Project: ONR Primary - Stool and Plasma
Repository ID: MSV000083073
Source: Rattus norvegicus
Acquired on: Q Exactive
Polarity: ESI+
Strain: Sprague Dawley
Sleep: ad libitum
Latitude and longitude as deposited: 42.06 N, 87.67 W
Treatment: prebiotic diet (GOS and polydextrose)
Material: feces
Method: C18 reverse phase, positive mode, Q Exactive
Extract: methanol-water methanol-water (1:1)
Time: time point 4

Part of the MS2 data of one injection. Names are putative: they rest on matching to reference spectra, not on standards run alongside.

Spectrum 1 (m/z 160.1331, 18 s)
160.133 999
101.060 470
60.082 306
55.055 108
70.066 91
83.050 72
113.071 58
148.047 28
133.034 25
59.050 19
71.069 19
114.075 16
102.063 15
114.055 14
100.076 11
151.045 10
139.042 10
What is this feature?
Ion formula C8H18NO2+; adduct and structure open. Estimated probability 1.00.

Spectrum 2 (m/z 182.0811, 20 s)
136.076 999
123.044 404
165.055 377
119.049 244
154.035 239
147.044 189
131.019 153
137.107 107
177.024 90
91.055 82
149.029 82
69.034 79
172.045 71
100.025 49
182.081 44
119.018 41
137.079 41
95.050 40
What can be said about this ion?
Formula C9H11NO3, ion [M+H]+. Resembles Tyrosine (NC(Cc1ccc(O)cc1)C(=O)O) but not peak for peak; possibly an isomer. Class: Organic acids and derivatives > Carboxylic acids and derivatives.

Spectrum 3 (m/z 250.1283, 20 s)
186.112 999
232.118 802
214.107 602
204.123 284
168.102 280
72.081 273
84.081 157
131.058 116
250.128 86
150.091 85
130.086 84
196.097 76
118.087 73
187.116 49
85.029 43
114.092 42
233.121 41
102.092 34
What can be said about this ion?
C10H20NO6+; most likely C10H19NO6 as [M+H]+. No structure assigned. Class: Carboxylic acids and derivatives. Estimated probability 0.99.
Ranked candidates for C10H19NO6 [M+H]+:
- 14% CC(C)C(NCC1(O)OCC(O)C1O)C(=O)O (in silico)
- 13% CC(C)C(NCC(=O)C(O)C(O)CO)C(=O)O
- 4% O=C(O)CCCCNCC1(O)OCC(O)C1O
- 69% not listed

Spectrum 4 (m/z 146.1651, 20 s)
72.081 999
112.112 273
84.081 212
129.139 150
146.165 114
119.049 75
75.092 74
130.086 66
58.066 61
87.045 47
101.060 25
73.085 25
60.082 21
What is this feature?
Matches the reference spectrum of spermidine. Formula C7H19N3, ion [M+H]+, structure NCCCCNCCCN. (Organic nitrogen compounds > Organonitrogen compounds)

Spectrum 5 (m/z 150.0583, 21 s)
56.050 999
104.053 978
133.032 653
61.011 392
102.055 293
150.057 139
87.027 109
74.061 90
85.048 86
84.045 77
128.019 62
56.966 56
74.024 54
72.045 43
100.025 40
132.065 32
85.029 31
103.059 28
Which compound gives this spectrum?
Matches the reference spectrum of Methionine. Formula C5H11NO2S, ion [M+H]+, structure CSCCC(N)C(=O)O. Compound class: Organic acids and derivatives > Carboxylic acids and derivatives.

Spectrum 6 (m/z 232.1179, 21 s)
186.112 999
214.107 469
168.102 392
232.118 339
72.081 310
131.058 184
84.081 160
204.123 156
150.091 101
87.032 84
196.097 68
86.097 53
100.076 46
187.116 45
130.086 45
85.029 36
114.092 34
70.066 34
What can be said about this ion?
Ion formula C10H18NO5+; adduct and structure open. Class: Carboxylic acids and derivatives. Estimated probability 0.99. Co-elutes with 3, which gives this ion as a fragment: possibly formed in the source.

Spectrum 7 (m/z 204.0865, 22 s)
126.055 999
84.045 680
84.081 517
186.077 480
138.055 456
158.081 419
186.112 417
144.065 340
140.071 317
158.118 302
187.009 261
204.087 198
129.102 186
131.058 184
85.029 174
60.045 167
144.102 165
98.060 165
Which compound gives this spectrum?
Ion formula C8H14NO5+; adduct and structure open. Estimated probability 1.00.

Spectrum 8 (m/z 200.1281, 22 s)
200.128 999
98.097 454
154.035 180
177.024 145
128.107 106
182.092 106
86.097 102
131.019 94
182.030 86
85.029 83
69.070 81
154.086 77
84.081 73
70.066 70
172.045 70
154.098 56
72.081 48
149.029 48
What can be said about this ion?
Ion formula C10H18NO3+; adduct and structure open. Estimated probability 0.97.
